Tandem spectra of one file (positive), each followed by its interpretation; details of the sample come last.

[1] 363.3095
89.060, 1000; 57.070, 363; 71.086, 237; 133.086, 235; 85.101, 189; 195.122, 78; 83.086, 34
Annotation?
Tentative: 3,6,9,12-Tetraoxatetracosan-1-ol (C20H42O5, [M+H]+), CCCCCCCCCCCCOCCOCCOCCOCCO, or a close isomer. The spectrum does not place double bonds or branches. Observed at 7.2 min.
Peak formulas, by exact mass: 57.070 C4H9+ | 71.086 C5H11+ | 83.086 C6H11+ | 85.101 C6H13+ | 195.122 C8H19O5+

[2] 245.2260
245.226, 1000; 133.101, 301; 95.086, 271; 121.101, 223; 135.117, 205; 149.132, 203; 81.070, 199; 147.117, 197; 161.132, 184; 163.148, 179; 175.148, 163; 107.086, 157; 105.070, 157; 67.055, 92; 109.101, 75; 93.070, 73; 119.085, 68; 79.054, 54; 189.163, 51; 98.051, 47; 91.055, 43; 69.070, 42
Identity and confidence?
Composition C18H29+; not identified further. Estimated probability 1.00. Observed at 7.0 min.
Peak formulas, by exact mass: 67.055 C5H7+ | 69.070 C5H9+ | 79.054 C6H7+ | 81.070 C6H9+ | 91.055 C7H7+ | 93.070 C7H9+ | 95.086 C7H11+ | 105.070 C8H9+ | 107.086 C8H11+ | 109.101 C8H13+ | 119.085 C9H11+ | 121.101 C9H13+ | 133.101 C10H13+ | 135.117 C10H15+ | 147.117 C11H15+ | 149.132 C11H17+ | 161.132 C12H17+ | 163.148 C12H19+ | 175.148 C13H19+ | 189.163 C14H21+ | 245.226 C18H29+ precursor

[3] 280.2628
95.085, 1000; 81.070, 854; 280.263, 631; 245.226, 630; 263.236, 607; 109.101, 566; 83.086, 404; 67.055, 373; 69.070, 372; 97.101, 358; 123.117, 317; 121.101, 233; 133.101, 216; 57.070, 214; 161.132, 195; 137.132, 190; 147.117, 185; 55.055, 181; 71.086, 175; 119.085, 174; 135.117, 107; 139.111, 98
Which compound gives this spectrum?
Composition C18H34NO+; not identified further. Class: Fatty Acyls. Estimated probability 1.00. Observed at 7.3 min.
Peak formulas, by exact mass: 55.055 C4H7+ | 57.070 C4H9+ | 67.055 C5H7+ | 69.070 C5H9+ | 71.086 C5H11+ | 81.070 C6H9+ | 83.086 C6H11+ | 95.085 C7H11+ | 97.101 C7H13+ | 109.101 C8H13+ | 119.085 C9H11+ | 121.101 C9H13+ | 123.117 C9H15+ | 133.101 C10H13+ | 135.117 C10H15+ | 137.132 C10H17+ | 139.111 C9H15O+ | 147.117 C11H15+ | 245.226 C18H29+ | 263.236 C18H31O+ | 280.263 C18H34NO+ precursor

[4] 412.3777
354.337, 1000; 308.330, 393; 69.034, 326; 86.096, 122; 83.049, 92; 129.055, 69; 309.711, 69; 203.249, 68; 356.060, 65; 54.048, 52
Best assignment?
Ion C25H50NO3+, likely [M+H]+ of C25H49NO3; structure open. Estimated probability 0.77. Observed at 7.1 min.
Peak formulas, by exact mass: 69.034 C4H5O+ | 83.049 C5H7O+ | 86.096 C5H12N+ | 129.055 C6H9O3+ | 308.330 C21H42N+ | 354.337 C22H44NO2+

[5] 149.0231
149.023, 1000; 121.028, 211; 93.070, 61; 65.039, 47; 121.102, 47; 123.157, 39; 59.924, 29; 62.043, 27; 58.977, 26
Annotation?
Composition C8H5O3+; not identified further. Estimated probability 1.00. Observed at 7.5 min.
Peak formulas, by exact mass: 65.039 C5H5+ | 121.028 C7H5O2+ | 149.023 C8H5O3+ precursor

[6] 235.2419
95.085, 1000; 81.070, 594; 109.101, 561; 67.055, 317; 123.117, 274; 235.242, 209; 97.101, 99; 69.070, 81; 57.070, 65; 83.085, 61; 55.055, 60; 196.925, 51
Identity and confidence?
Composition C17H31+; not identified further. Estimated probability 1.00. Observed at 7.0 min.
Peak formulas, by exact mass: 55.055 C4H7+ | 57.070 C4H9+ | 67.055 C5H7+ | 69.070 C5H9+ | 81.070 C6H9+ | 83.085 C6H11+ | 95.085 C7H11+ | 97.101 C7H13+ | 109.101 C8H13+ | 123.117 C9H15+ | 235.242 C17H31+ precursor
Ranked candidates: heptadeca-8,10-dien-7-ol, CCCCCCC=CC=CC(O)CCCCCC as [M+H-H2O]+ 0.14 | heptadeca-9,11-dien-8-ol, CCCCCC=CC=CC(O)CCCCCCC as [M+H-H2O]+ 0.14 | heptadeca-7,9-dien-6-ol, CCCCCCCC=CC=CC(O)CCCCC as [M+H-H2O]+ 0.13 | 3Z,6Z,9Z-Heptadecatriene, CCC=CCC=CCC=CCCCCCCC as [M+H]+ 0.08 | none of these 0.51

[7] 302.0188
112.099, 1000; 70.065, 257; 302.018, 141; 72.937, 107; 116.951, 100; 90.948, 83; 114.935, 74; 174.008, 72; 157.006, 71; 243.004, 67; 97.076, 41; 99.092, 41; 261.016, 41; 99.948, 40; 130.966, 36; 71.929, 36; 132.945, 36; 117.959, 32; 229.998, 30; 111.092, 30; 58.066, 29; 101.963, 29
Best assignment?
Not annotated. Observed at 7.2 min.

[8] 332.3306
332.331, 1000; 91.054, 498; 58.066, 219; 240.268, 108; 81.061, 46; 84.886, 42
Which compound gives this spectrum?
Benzyl-dimethyl-tetradecylammonium, CCCCCCCCCCCCCC[N+](C)(C)Cc1ccccc1 or a close isomer (C23H42N, [M]+). Class: Benzene and substituted derivatives. Estimated probability 0.95. Observed at 7.0 min.
Peak formulas, by exact mass: 58.066 C3H8N+ | 91.054 C7H7+ | 240.268 C16H34N+ | 332.331 C23H42N+ precursor
Ranked candidates for C23H42N [M]+: Benzyl-dimethyl-tetradecylammonium, CCCCCCCCCCCCCC[N+](C)(C)Cc1ccccc1 0.95 | none of these 0.05

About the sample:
Species: Homo sapiens
MS platform: Q Exactive
Preparation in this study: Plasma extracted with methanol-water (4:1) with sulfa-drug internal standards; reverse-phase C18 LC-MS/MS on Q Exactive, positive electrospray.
Run details: sampling clock time: 17:20; clinical group: sleep deprivation; time: Visit1; extract: methanol-water (4:1); material: blood plasma; method: C18 positive mode Q Exactive
Data set: ONR Primary - Human-Plasma
MassIVE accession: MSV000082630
